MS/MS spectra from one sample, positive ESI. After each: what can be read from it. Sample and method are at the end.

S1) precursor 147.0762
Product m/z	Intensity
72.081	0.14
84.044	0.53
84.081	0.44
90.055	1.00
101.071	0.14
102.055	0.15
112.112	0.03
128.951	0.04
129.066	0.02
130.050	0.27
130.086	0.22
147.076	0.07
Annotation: Ion formula C5H11N2O3+; adduct and structure open. Confidence 1.00. Elutes at 0.7 min.
Peak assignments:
m/z 147.076 C5H11N2O3+ precursor
m/z 130.050 C5H8NO3+ (loss of NH3)
m/z 102.055 C4H8NO2+ (loss of CH3NO)
m/z 101.071 C4H9N2O+ (loss of CH2O2)
m/z 90.055 C3H8NO2+ (loss of C2H3NO)
m/z 84.044 C4H6NO+ (loss of CH5NO2)
m/z 72.081 C4H10N+ (loss of CHNO3)

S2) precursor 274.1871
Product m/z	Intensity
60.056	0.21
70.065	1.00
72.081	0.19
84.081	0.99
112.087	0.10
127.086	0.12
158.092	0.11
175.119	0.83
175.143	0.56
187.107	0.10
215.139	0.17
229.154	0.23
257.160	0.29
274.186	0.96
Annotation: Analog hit: 2-(2-amino-5-carbamimidamidopentanamido)-3-methylpentanoic acid | CCC(C)C(NC(=O)C(N)CCCN=C(N)N)C(=O)O | [M+H]+ | delta -14.0157 | -CH2. That gives C11H23N5O3 ([M+H]+). Treat the relationship as a lead only. Elutes at 0.7 min.
Peak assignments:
m/z 274.186 C11H24N5O3+ precursor
m/z 257.160 C11H21N4O3+ (loss of NH3)
m/z 215.139 C10H19N2O3+ (loss of CH5N3)
m/z 175.119 C6H15N4O2+ (loss of C5H9NO)
m/z 158.092 C6H12N3O2+ (loss of C5H12N2O)
m/z 112.087 C5H10N3+ (loss of C6H14N2O3)
m/z 84.081 C5H10N+ (loss of C6H14N4O3)
m/z 72.081 C4H10N+
m/z 70.065 C4H8N+

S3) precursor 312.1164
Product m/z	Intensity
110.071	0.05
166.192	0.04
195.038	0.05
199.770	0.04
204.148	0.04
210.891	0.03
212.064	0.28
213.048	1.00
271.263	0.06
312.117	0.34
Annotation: Ion C11H19N3NaO6+, likely [M+Na]+ of C11H19N3O6; structure open. Confidence 0.97. Elutes at 1.2 min.
Candidates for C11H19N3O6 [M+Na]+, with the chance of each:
Gly-Asp-Val, CC(C)C(NC(=O)C(CC(=O)O)NC(=O)CN)C(=O)O, p=11%
Asp-Gly-Val, CC(C)C(NC(=O)CNC(=O)C(N)CC(=O)O)C(=O)O, p=3%
not listed, p=86%
Peak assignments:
m/z 312.117 C11H19N3NaO6+ precursor
m/z 213.048 C6H10N2NaO5+ (loss of C5H9NO)
m/z 212.064 C6H11N3NaO4+ (loss of C5H8O2)
m/z 195.038 C6H8N2NaO4+ (loss of C5H11NO2)
m/z 110.071 C5H8N3+

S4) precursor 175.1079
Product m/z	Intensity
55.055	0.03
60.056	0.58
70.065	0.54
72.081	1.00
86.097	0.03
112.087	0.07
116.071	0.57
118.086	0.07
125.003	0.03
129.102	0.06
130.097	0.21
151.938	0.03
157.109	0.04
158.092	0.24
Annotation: Ion C7H15N2O3+, likely [M+H]+ of C7H14N2O3; structure open. Likely class: Carboxylic acids and derivatives. Confidence 0.98. Elutes at 1.3 min.
Candidates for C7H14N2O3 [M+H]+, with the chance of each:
Gly-Val, CC(C)C(NC(=O)CN)C(=O)O, p=50%
not listed, p=50%
Peak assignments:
m/z 129.102 C6H13N2O+ (loss of CH2O2)
m/z 118.086 C5H12NO2+ (loss of C2H3NO)
m/z 116.071 C5H10NO2+ (loss of C2H5NO)
m/z 72.081 C4H10N+ (loss of C3H5NO3)
m/z 70.065 C4H8N+ (loss of C3H7NO3)

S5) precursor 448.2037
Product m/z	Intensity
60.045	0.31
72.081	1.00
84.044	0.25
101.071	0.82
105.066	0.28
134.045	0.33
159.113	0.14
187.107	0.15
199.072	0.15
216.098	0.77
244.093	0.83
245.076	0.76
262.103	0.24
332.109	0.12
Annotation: Ion C17H30N5O9+, likely [M+H]+ of C17H29N5O9; structure open. Confidence 1.00. Elutes at 1.3 min.
Candidates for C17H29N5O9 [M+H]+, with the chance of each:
CC(C)C(N)C(=O)NC(CO)C(=O)NC(CCC(N)=O)C(=O)NC(CC(=O)O)C(=O)O (in silico), p=15%
not listed, p=85%
Peak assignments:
m/z 332.109 C12H18N3O8+ (loss of C5H12N2O)
m/z 262.103 C9H16N3O6+ (loss of C8H14N2O3)
m/z 245.076 C9H13N2O6+
m/z 244.093 C9H14N3O5+
m/z 216.098 C8H14N3O4+
m/z 199.072 C8H11N2O4+
m/z 187.107 C8H15N2O3+
m/z 159.113 C7H15N2O2+
m/z 134.045 C4H8NO4+
m/z 105.066 C3H9N2O2+
m/z 101.071 C4H9N2O+
m/z 84.044 C4H6NO+
m/z 72.081 C4H10N+
m/z 60.045 C2H6NO+

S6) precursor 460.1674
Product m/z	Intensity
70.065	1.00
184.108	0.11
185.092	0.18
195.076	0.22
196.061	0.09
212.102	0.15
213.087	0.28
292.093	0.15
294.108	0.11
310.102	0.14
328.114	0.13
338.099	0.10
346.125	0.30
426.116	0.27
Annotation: Ion C17H26N5O10+, likely [M+H]+ of C17H25N5O10; structure open. Confidence 0.99. Elutes at 1.4 min.
Candidates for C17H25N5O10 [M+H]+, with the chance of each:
NC(=O)CC(N)C(=O)N1CCCC1C(=O)NC(CC(=O)O)C(=O)NC(CC(=O)O)C(=O)O (in silico), p=20%
not listed, p=80%
Peak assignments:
m/z 346.125 C13H20N3O8+ (loss of C4H6N2O2)
m/z 338.099 C14H16N3O7+ (loss of C3H10N2O3)
m/z 328.114 C13H18N3O7+ (loss of C4H8N2O3)
m/z 310.102 C13H16N3O6+ (loss of C4H10N2O4)
m/z 294.108 C13H16N3O5+ (loss of C4H10N2O5)
m/z 292.093 C13H14N3O5+ (loss of C4H12N2O5)
m/z 213.087 C9H13N2O4+
m/z 212.102 C9H14N3O3+
m/z 195.076 C9H11N2O3+
m/z 185.092 C8H13N2O3+
m/z 184.108 C8H14N3O2+
m/z 70.065 C4H8N+

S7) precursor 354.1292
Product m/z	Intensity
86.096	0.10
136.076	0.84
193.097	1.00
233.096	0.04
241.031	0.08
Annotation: Ion C15H20N3O7+, likely [M+H]+ of C15H19N3O7; structure open. Confidence 1.00. Elutes at 1.5 min.
Candidates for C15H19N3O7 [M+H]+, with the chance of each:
Gly-Tyr-Asp, NCC(=O)NC(Cc1ccc(O)cc1)C(=O)NC(CC(=O)O)C(=O)O, p=50%
not listed, p=50%
Peak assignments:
m/z 193.097 C10H13N2O2+ (loss of C5H7NO5)
m/z 136.076 C8H10NO+
m/z 86.096 C5H12N+

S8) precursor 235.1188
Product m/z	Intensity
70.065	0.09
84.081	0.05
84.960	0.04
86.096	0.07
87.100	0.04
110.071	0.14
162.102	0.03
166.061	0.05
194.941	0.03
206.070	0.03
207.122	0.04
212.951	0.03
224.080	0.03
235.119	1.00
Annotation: C11H14N4O2, seen as [M+H]+; assigned to Cyclo(his-pro), O=C1C(Cc2cnc[nH]2)N=C(O)C2CCCN12. Confidence 1.00. Elutes at 1.5 min.
Candidates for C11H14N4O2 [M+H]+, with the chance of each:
Cyclo(his-pro), O=C1C(Cc2cnc[nH]2)N=C(O)C2CCCN12, p=100%
not listed, p=0%
Peak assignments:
m/z 235.119 C11H15N4O2+ precursor
m/z 166.061 C7H8N3O2+ (loss of C4H7N)
m/z 162.102 C9H12N3+ (loss of C2H3NO2)
m/z 110.071 C5H8N3+ histidine immonium
m/z 86.096 C5H12N+ (loss of C6H3N3O2)
m/z 84.081 C5H10N+ (loss of C6H5N3O2)
m/z 70.065 C4H8N+ pyrrolinium (proline/pyrrolidine immonium)

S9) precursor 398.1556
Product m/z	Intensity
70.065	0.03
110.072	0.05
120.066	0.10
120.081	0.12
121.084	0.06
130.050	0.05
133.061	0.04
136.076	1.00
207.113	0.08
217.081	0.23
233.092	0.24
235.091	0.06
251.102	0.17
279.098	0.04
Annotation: Ion C17H24N3O8+, likely [M+H]+ of C17H23N3O8; structure open. Confidence 0.99. Elutes at 1.9 min.
Candidates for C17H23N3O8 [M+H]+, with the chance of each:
Tyr-Asp-Thr, CC(O)C(NC(=O)C(CC(=O)O)NC(=O)C(N)Cc1ccc(O)cc1)C(=O)O, p=45%
not listed, p=55%
Peak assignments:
m/z 251.102 C12H15N2O4+ (loss of C5H9NO4)
m/z 233.092 C12H13N2O3+ (loss of C5H11NO5)
m/z 217.081 C8H13N2O5+ (loss of C9H11NO3)
m/z 207.113 C11H15N2O2+ (loss of C6H9NO6)
m/z 136.076 C8H10NO+
m/z 130.050 C5H8NO3+
m/z 120.081 C8H10N+
m/z 120.066 C4H10NO3+
m/z 110.072 C5H8N3+

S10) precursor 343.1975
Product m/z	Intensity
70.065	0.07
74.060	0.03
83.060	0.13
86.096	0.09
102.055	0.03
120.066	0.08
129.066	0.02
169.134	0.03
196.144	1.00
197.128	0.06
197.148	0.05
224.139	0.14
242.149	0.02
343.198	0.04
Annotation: Ion C15H27N4O5+, likely [M+H]+ of C15H26N4O5; structure open. Confidence 0.78. Elutes at 2.1 min.
Peak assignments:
m/z 343.198 C15H27N4O5+ precursor
m/z 224.139 C11H18N3O2+ (loss of C4H9NO3)
m/z 197.128 C10H17N2O2+ (loss of C5H10N2O3)
m/z 196.144 C10H18N3O+ (loss of C5H9NO4)
m/z 120.066 C4H10NO3+
m/z 86.096 C5H12N+
m/z 83.060 C4H7N2+
m/z 70.065 C4H8N+

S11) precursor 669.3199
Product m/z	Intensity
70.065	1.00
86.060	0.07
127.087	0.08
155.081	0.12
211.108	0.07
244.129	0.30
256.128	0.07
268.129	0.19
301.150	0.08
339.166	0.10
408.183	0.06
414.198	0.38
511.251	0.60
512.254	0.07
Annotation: Ion C28H45N8O11+, likely [M+H]+ of C28H44N8O11; structure open. Confidence 0.98. Elutes at 2.2 min.
Peak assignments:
m/z 511.251 C22H35N6O8+ (loss of C6H10N2O3)
m/z 408.183 C13H26N7O8+
m/z 268.129 C12H18N3O4+
m/z 256.128 C11H18N3O4+
m/z 244.129 C10H18N3O4+
m/z 211.108 C10H15N2O3+
m/z 155.081 C7H11N2O2+
m/z 127.087 C6H11N2O+
m/z 86.060 C4H8NO+
m/z 70.065 C4H8N+

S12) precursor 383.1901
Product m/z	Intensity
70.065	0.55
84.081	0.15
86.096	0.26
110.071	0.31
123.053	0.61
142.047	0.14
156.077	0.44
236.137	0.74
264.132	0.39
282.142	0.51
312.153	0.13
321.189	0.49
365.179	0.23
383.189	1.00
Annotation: Ion C15H28N4NaO6+, likely [M+Na]+ of C15H28N4O6; structure open. Confidence 0.99. Elutes at 2.2 min.
Peak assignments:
m/z 383.189 C15H28N4NaO6+ precursor
m/z 365.179 C15H26N4NaO5+ (loss of H2O)
m/z 321.189 C14H26N4NaO3+ (loss of CH2O3)
m/z 312.153 C12H23N3NaO5+ (loss of C3H5NO)
m/z 282.142 C11H21N3NaO4+ (loss of C4H7NO2)
m/z 264.132 C11H19N3NaO3+ (loss of C4H9NO3)
m/z 236.137 C10H19N3NaO2+ (loss of C5H9NO4)
m/z 156.077 C6H10N3O2+
m/z 142.047 C4H9NNaO3+
m/z 123.053 C4H8N2NaO+
m/z 110.071 C5H8N3+
m/z 86.096 C5H12N+
m/z 84.081 C5H10N+
m/z 70.065 C4H8N+

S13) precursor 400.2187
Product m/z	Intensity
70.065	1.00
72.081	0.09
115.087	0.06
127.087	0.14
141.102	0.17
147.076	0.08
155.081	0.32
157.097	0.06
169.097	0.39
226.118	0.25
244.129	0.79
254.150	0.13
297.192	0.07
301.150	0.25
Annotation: Ion C17H30N5O6+, likely [M+H]+ of C17H29N5O6; structure open. Likely class: Polypeptides. Confidence 0.96. Elutes at 2.3 min.
Candidates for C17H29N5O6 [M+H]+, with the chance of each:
CC(NC(=O)C1CCCN1C(=O)CNC(=O)C(N)C(C)C)C(=O)NCC(=O)O (in silico), p=20%
not listed, p=80%
Peak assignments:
m/z 301.150 C12H21N4O5+ (loss of C5H9NO)
m/z 297.192 C14H25N4O3+ (loss of C3H5NO3)
m/z 254.150 C12H20N3O3+ (loss of C5H10N2O3)
m/z 244.129 C10H18N3O4+ (loss of C7H12N2O2)
m/z 226.118 C10H16N3O3+ (loss of C7H14N2O3)
m/z 169.097 C8H13N2O2+
m/z 157.097 C7H13N2O2+
m/z 155.081 C7H11N2O2+
m/z 147.076 C5H11N2O3+
m/z 141.102 C7H13N2O+
m/z 127.087 C6H11N2O+
m/z 115.087 C5H11N2O+
m/z 72.081 C4H10N+
m/z 70.065 C4H8N+

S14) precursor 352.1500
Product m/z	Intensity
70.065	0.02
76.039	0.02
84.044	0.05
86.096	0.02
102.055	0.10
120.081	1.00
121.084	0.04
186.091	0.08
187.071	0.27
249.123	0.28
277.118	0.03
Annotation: Ion formula C16H22N3O6+; adduct and structure open. Confidence 1.00. Elutes at 2.3 min.
Peak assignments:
m/z 249.123 C13H17N2O3+ (loss of C3H5NO3)
m/z 187.071 C7H11N2O4+ (loss of C9H11NO2)
m/z 186.091 C12H12NO+ (loss of C4H10N2O5)
m/z 120.081 C8H10N+
m/z 102.055 C4H8NO2+
m/z 84.044 C4H6NO+

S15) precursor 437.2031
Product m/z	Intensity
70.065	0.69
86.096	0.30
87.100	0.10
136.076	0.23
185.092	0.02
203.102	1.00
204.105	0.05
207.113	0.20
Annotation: Ion C20H29N4O7+, likely [M+H]+ of C20H28N4O7; structure open. Confidence 0.99. Elutes at 2.3 min.
Candidates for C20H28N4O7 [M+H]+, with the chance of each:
CC(NC(=O)C(N)Cc1ccc(O)cc1)C(=O)N1CCCC1C(=O)NC(CO)C(=O)O (in silico), p=10%
CC(N)C(=O)NC(Cc1ccc(O)cc1)C(=O)N1CCCC1C(=O)NC(CO)C(=O)O (in silico), p=6%
not listed, p=84%
Peak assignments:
m/z 207.113 C11H15N2O2+
m/z 203.102 C8H15N2O4+
m/z 136.076 C8H10NO+
m/z 86.096 C5H12N+
m/z 70.065 C4H8N+

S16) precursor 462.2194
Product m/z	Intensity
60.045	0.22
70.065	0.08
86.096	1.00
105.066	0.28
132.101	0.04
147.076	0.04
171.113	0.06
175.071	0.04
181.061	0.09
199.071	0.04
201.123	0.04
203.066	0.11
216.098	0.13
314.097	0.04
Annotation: Ion C18H32N5O9+, likely [M+H]+ of C18H31N5O9; structure open. Confidence 0.99. Elutes at 2.4 min.
Candidates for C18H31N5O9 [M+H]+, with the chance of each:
CCC(C)C(NC(=O)C(CC(=O)O)NC(=O)C(CCC(N)=O)NC(=O)C(N)CO)C(=O)O (in silico), p=9%
CC(C)CC(NC(=O)C(CC(=O)O)NC(=O)C(CCC(N)=O)NC(=O)C(N)CO)C(=O)O (in silico), p=4%
not listed, p=87%
Peak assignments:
m/z 216.098 C8H14N3O4+
m/z 203.066 C7H11N2O5+
m/z 201.123 C9H17N2O3+
m/z 199.071 C8H11N2O4+
m/z 181.061 C8H9N2O3+
m/z 175.071 C6H11N2O4+
m/z 171.113 C8H15N2O2+
m/z 147.076 C5H11N2O3+
m/z 105.066 C3H9N2O2+
m/z 86.096 C5H12N+
m/z 70.065 C4H8N+
m/z 60.045 C2H6NO+

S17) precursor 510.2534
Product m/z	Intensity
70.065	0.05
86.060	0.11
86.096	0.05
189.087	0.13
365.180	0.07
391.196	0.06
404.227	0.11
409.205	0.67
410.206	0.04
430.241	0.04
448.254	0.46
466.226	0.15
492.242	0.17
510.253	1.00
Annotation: Ion C21H37N5NaO8+, likely [M+Na]+ of C21H37N5O8; structure open. Confidence 0.99. Elutes at 2.5 min.
Peak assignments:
m/z 510.253 C21H37N5NaO8+ precursor
m/z 492.242 C21H35N5NaO7+ (loss of H2O)
m/z 466.226 C19H33N5NaO7+ (loss of C2H4O)
m/z 448.254 C20H35N5NaO5+ (loss of CH2O3)
m/z 409.205 C17H30N4NaO6+ (loss of C4H7NO2)
m/z 365.180 C15H26N4NaO5+ (loss of C6H11NO3)
m/z 189.087 C7H13N2O4+
m/z 86.096 C5H12N+
m/z 86.060 C4H8NO+
m/z 70.065 C4H8N+

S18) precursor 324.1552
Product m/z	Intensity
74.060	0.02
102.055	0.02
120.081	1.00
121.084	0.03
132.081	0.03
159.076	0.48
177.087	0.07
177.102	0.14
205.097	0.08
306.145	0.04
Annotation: Ion C15H22N3O5+, likely [M+H]+ of C15H21N3O5; structure open. Likely class: Polypeptides. Confidence 1.00. Elutes at 2.5 min.
Candidates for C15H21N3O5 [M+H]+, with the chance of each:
Phe-Gly-Thr, CC(O)C(NC(=O)CNC(=O)C(N)Cc1ccccc1)C(=O)O, p=45%
not listed, p=55%
Peak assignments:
m/z 205.097 C11H13N2O2+ (loss of C4H9NO3)
m/z 177.102 C10H13N2O+ (loss of C5H9NO4)
m/z 177.087 C6H13N2O4+ (loss of C9H9NO)
m/z 159.076 C6H11N2O3+ (loss of C9H11NO2)
m/z 120.081 C8H10N+

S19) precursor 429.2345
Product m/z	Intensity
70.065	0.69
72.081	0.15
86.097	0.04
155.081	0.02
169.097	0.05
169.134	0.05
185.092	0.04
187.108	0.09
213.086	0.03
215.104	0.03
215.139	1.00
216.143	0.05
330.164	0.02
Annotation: Ion C19H33N4O7+, likely [M+H]+ of C19H32N4O7; structure open. Confidence 1.00. Elutes at 2.6 min.
Candidates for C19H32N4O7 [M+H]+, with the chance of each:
CC(C)C(N)C(=O)NC(CC(=O)O)C(=O)N1CCCC1C(=O)NC(C(=O)O)C(C)C (in silico), p=22%
not listed, p=78%
Peak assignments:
m/z 215.139 C10H19N2O3+
m/z 187.108 C8H15N2O3+
m/z 185.092 C8H13N2O3+
m/z 169.134 C9H17N2O+
m/z 169.097 C8H13N2O2+
m/z 72.081 C4H10N+
m/z 70.065 C4H8N+

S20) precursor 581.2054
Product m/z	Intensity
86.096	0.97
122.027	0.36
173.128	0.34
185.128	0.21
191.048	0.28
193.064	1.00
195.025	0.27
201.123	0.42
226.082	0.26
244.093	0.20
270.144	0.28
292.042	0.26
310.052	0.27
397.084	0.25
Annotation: Ion C21H37N6O9S2+, likely [M+H]+ of C21H36N6O9S2; structure open. Confidence 0.95. Elutes at 2.7 min.
Candidates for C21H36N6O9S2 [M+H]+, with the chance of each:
CC(C)CC1NC(=O)C(CO)NC(=O)C(CO)NC(=O)C(N)CSSCC(C(=O)O)NC(=O)C(C)NC1=O (in silico), p=11%
not listed, p=89%
Peak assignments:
m/z 397.084 C12H21N4O7S2+ (loss of C9H16N2O2)
m/z 310.052 C9H16N3O5S2+
m/z 270.144 C12H20N3O4+
m/z 226.082 C9H12N3O4+
m/z 201.123 C9H17N2O3+
m/z 185.128 C9H17N2O2+
m/z 173.128 C8H17N2O2+
m/z 122.027 C3H8NO2S+
m/z 86.096 C5H12N+

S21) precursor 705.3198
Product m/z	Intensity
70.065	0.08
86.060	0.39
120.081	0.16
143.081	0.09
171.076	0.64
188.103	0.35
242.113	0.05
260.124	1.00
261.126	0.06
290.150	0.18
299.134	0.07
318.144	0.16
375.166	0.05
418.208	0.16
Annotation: Ion C31H45N8O11+, likely [M+H]+ of C31H44N8O11; structure open. Confidence 0.91. Elutes at 2.8 min.
Peak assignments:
m/z 318.144 C16H20N3O4+
m/z 290.150 C15H20N3O3+
m/z 260.124 C10H18N3O5+
m/z 242.113 C10H16N3O4+
m/z 188.103 C7H14N3O3+
m/z 171.076 C7H11N2O3+
m/z 143.081 C6H11N2O2+
m/z 120.081 C8H10N+
m/z 86.060 C4H8NO+
m/z 70.065 C4H8N+

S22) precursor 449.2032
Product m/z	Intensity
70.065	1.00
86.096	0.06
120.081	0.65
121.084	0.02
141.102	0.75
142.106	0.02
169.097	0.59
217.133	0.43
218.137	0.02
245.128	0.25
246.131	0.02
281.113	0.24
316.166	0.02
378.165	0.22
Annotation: Ion C21H29N4O7+, likely [M+H]+ of C21H28N4O7; structure open. Confidence 1.00. Elutes at 2.8 min.
Candidates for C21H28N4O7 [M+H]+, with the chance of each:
CC(N)C(=O)N1CCCC1C(=O)NC(Cc1ccccc1)C(=O)NC(CC(=O)O)C(=O)O (in silico), p=22%
not listed, p=78%
Peak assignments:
m/z 378.165 C18H24N3O6+ (loss of C3H5NO)
m/z 281.113 C13H17N2O5+ (loss of C8H12N2O2)
m/z 245.128 C14H17N2O2+
m/z 217.133 C13H17N2O+
m/z 169.097 C8H13N2O2+
m/z 141.102 C7H13N2O+
m/z 120.081 C8H10N+
m/z 86.096 C5H12N+
m/z 70.065 C4H8N+

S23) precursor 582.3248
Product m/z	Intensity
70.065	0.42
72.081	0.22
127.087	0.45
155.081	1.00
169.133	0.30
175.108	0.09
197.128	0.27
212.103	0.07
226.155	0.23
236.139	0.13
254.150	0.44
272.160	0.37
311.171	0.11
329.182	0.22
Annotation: Ion C26H44N7O8+, likely [M+H]+ of C26H43N7O8; structure open. Confidence 0.94. Elutes at 2.8 min.
Candidates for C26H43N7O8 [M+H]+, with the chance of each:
CC(C)C(NC(=O)C1CCCN1C(=O)CN)C(=O)NCC(=O)N1CCCC1C(=O)NC(C(=O)NCC(=O)O)C(C)C (in silico), p=18%
not listed, p=82%
Peak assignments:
m/z 329.182 C14H25N4O5+
m/z 272.160 C12H22N3O4+
m/z 254.150 C12H20N3O3+
m/z 236.139 C12H18N3O2+
m/z 226.155 C11H20N3O2+
m/z 212.103 C9H14N3O3+
m/z 197.128 C10H17N2O2+
m/z 175.108 C7H15N2O3+
m/z 169.133 C9H17N2O+
m/z 155.081 C7H11N2O2+
m/z 127.087 C6H11N2O+
m/z 72.081 C4H10N+
m/z 70.065 C4H8N+

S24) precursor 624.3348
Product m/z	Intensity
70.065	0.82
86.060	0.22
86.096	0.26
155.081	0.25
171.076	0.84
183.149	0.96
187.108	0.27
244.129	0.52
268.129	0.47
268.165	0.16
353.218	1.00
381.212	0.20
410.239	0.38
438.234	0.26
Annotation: Ion C28H46N7O9+, likely [M+H]+ of C28H45N7O9; structure open. Likely class: Polypeptides. Confidence 0.94. Elutes at 2.8 min.
Peak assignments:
m/z 438.234 C20H32N5O6+ (loss of C8H14N2O3)
m/z 268.165 C13H22N3O3+
m/z 268.129 C12H18N3O4+
m/z 244.129 C10H18N3O4+
m/z 187.108 C8H15N2O3+
m/z 183.149 C10H19N2O+
m/z 171.076 C7H11N2O3+
m/z 155.081 C7H11N2O2+
m/z 86.096 C5H12N+
m/z 86.060 C4H8NO+
m/z 70.065 C4H8N+

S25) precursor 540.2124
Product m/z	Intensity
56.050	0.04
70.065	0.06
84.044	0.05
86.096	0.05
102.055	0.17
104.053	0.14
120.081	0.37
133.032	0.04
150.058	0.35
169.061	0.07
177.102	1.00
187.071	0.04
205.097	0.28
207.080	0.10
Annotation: Ion C23H34N5O8S+, likely [M+H]+ of C23H33N5O8S; structure open. Confidence 0.99. Elutes at 3.1 min.
Candidates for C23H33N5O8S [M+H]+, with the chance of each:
CSCCC(NC(=O)CNC(=O)C(CCC(=O)O)NC(=O)C(Cc1ccccc1)NC(=O)CN)C(=O)O (in silico), p=21%
not listed, p=79%
Peak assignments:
m/z 205.097 C11H13N2O2+
m/z 187.071 C7H11N2O4+
m/z 177.102 C10H13N2O+
m/z 169.061 C7H9N2O3+
m/z 150.058 C5H12NO2S+
m/z 133.032 C5H9O2S+
m/z 120.081 C8H10N+
m/z 104.053 C4H10NS+
m/z 102.055 C4H8NO2+
m/z 86.096 C5H12N+
m/z 84.044 C4H6NO+
m/z 70.065 C4H8N+

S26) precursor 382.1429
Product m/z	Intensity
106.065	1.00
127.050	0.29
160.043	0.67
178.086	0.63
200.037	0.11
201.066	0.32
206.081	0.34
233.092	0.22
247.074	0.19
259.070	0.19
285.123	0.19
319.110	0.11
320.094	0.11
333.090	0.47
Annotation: Ion C17H24N3O5S+, likely [M+H]+ of C17H23N3O5S; structure open. Likely class: Carboxylic acids and derivatives. Confidence 0.81. Elutes at 3.3 min.
Candidates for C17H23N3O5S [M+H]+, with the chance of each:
COC(=O)C(NC(=O)C(N)c1ccccc1)C1NC(C(=O)O)C(C)(C)S1 (in silico), p=14%
not listed, p=86%
Peak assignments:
m/z 333.090 C16H17N2O4S+ (loss of CH7NO)
m/z 320.094 C16H18NO4S+ (loss of CH6N2O)
m/z 319.110 C16H19N2O3S+ (loss of CH5NO2)
m/z 285.123 C16H17N2O3+ (loss of CH7NO2S)
m/z 247.074 C9H15N2O4S+ (loss of C8H9NO)
m/z 233.092 C12H13N2O3+ (loss of C5H11NO2S)
m/z 206.081 C11H12NO3+ (loss of C6H12N2O2S)
m/z 201.066 C11H9N2O2+ (loss of C6H15NO3S)
m/z 200.037 C8H10NO3S+ (loss of C9H14N2O2)
m/z 178.086 C10H12NO2+
m/z 160.043 C6H10NO2S+
m/z 127.050 C5H7N2O2+
m/z 106.065 C7H8N+

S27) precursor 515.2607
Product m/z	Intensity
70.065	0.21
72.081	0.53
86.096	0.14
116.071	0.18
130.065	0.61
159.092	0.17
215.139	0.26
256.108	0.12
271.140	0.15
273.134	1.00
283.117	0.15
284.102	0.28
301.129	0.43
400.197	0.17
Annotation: Ion C25H35N6O6+, likely [M+H]+ of C25H34N6O6; structure open. Confidence 0.99. Elutes at 3.3 min.
Candidates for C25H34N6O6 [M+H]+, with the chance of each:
CC(C)C(NC(=O)C(Cc1c[nH]c2ccccc12)NC(=O)C(N)CC(N)=O)C(=O)N1CCCC1C(=O)O (in silico), p=23%
not listed, p=77%
Peak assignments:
m/z 400.197 C20H26N5O4+ (loss of C5H9NO2)
m/z 301.129 C15H17N4O3+
m/z 284.102 C15H14N3O3+
m/z 283.117 C14H19O6+
m/z 273.134 C14H17N4O2+
m/z 271.140 C11H19N4O4+
m/z 256.108 C14H14N3O2+
m/z 215.139 C10H19N2O3+
m/z 159.092 C10H11N2+
m/z 130.065 C9H8N+
m/z 116.071 C5H10NO2+
m/z 86.096 C5H12N+
m/z 72.081 C4H10N+
m/z 70.065 C4H8N+

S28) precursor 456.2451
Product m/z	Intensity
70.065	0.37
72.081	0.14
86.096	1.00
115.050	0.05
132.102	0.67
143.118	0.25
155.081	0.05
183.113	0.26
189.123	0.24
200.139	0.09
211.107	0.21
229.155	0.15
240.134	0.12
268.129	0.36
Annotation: Ion formula C20H34N5O7+; adduct and structure open. Confidence 0.94. Elutes at 3.4 min.
Peak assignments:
m/z 268.129 C12H18N3O4+ (loss of C8H16N2O3)
m/z 240.134 C11H18N3O3+
m/z 229.155 C11H21N2O3+
m/z 211.107 C10H15N2O3+
m/z 200.139 C9H18N3O2+
m/z 189.123 C8H17N2O3+
m/z 183.113 C9H15N2O2+
m/z 155.081 C7H11N2O2+
m/z 143.118 C7H15N2O+
m/z 132.102 C6H14NO2+
m/z 115.050 C4H7N2O2+
m/z 86.096 C5H12N+
m/z 72.081 C4H10N+
m/z 70.065 C4H8N+

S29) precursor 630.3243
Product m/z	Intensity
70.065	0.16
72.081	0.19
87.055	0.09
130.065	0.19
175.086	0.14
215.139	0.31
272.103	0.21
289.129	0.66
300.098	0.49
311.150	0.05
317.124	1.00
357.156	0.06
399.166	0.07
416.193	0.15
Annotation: Ion C30H44N7O8+, likely [M+H]+ of C30H43N7O8; structure open. Likely class: Polypeptides. Confidence 0.90. Elutes at 3.4 min.
Peak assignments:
m/z 416.193 C20H26N5O5+
m/z 399.166 C20H23N4O5+
m/z 357.156 C18H21N4O4+
m/z 300.098 C15H14N3O4+
m/z 272.103 C14H14N3O3+
m/z 215.139 C10H19N2O3+
m/z 175.086 C10H11N2O+
m/z 130.065 C9H8N+
m/z 87.055 C3H7N2O+
m/z 72.081 C4H10N+
m/z 70.065 C4H8N+

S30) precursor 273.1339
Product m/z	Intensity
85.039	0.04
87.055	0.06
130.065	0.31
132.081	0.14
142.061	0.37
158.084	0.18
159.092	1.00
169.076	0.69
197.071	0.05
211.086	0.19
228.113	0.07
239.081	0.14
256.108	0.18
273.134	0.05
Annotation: Best ion formula, uncertain: C14H17N4O2+. Possibly formed in the source. Confidence 0.74. Elutes at 3.6 min.
Peak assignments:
m/z 273.134 C14H17N4O2+ precursor
m/z 256.108 C14H14N3O2+ (loss of NH3)
m/z 228.113 C13H14N3O+ (loss of CH3NO)
m/z 211.086 C13H11N2O+ (loss of CH6N2O)
m/z 197.071 C12H9N2O+ (loss of C2H8N2O)
m/z 169.076 C11H9N2+ (loss of C3H8N2O2)
m/z 159.092 C10H11N2+ (loss of C4H6N2O2)
m/z 158.084 C10H10N2+•
m/z 142.061 C5H8N3O2+ (loss of C9H9N)
m/z 132.081 C9H10N+ (loss of C5H7N3O2)
m/z 130.065 C9H8N+ (loss of C5H9N3O2)
m/z 87.055 C3H7N2O+ (loss of C11H10N2O)
m/z 85.039 C3H5N2O+ (loss of C11H12N2O)

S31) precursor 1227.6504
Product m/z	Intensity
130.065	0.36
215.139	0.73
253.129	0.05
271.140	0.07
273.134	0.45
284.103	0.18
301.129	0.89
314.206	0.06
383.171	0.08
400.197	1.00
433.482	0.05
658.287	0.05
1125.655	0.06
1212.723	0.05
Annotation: Ion C60H87N14O14+, likely [2M+H]+ of C30H43N7O7; structure open. This ion alone may not settle the call. Confidence 0.91. Elutes at 3.6 min.
Peak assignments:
m/z 1125.655 C57H85N14O10+ (loss of C3H2O4)
m/z 301.129 C15H17N4O3+
m/z 284.103 C15H14N3O3+
m/z 273.134 C14H17N4O2+
m/z 271.140 C11H19N4O4+
m/z 215.139 C10H19N2O3+
m/z 130.065 C9H8N+

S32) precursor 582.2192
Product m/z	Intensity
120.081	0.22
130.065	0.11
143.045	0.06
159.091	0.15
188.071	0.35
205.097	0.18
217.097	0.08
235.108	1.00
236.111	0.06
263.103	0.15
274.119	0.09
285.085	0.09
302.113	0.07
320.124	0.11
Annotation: Ion C28H32N5O9+, likely [M+H]+ of C28H31N5O9; structure open. Confidence 0.98. Elutes at 3.7 min.
Candidates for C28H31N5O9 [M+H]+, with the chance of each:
NC(CC(=O)O)C(=O)NC(Cc1ccccc1)C(=O)NC(CC(=O)O)C(=O)NC(Cc1c[nH]c2ccccc12)C(=O)O (in silico), p=23%
not listed, p=77%
Peak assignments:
m/z 320.124 C15H18N3O5+
m/z 302.113 C15H16N3O4+
m/z 274.119 C14H16N3O3+
m/z 263.103 C13H15N2O4+
m/z 235.108 C12H15N2O3+
m/z 217.097 C12H13N2O2+
m/z 205.097 C11H13N2O2+
m/z 188.071 C11H10NO2+
m/z 159.091 C10H11N2+
m/z 143.045 C5H7N2O3+
m/z 130.065 C9H8N+
m/z 120.081 C8H10N+

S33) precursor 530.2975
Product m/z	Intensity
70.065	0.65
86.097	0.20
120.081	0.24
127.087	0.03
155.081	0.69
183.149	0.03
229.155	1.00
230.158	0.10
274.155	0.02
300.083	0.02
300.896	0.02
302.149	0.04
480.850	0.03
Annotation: Ion C27H40N5O6+, likely [M+H]+ of C27H39N5O6; structure open. Confidence 0.96. Elutes at 3.7 min.
Candidates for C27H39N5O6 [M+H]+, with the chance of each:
CCC(C)C(NC(=O)C1CCCN1C(=O)C(Cc1ccccc1)NC(=O)C1CCCN1C(=O)CN)C(=O)O, p=49%
CC(C)CC(NC(=O)C1CCCN1C(=O)C(Cc1ccccc1)NC(=O)C1CCCN1C(=O)CN)C(=O)O, p=21%
not listed, p=30%
Peak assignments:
m/z 229.155 C11H21N2O3+
m/z 155.081 C7H11N2O2+
m/z 120.081 C8H10N+
m/z 86.097 C5H12N+
m/z 70.065 C4H8N+

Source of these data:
Source given for the study: Mammalia
Instrument: Q Exactive
Preparation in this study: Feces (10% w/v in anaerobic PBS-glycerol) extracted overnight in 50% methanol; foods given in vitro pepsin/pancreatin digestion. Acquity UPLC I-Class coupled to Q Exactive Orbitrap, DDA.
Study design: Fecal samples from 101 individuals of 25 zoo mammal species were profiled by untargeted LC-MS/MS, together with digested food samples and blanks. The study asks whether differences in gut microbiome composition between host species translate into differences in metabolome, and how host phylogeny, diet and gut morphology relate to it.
Method: LC-MS/MS, Q Exactive, DDA
Material: in vitro digested food
Extract: 50% methanol
Dataset: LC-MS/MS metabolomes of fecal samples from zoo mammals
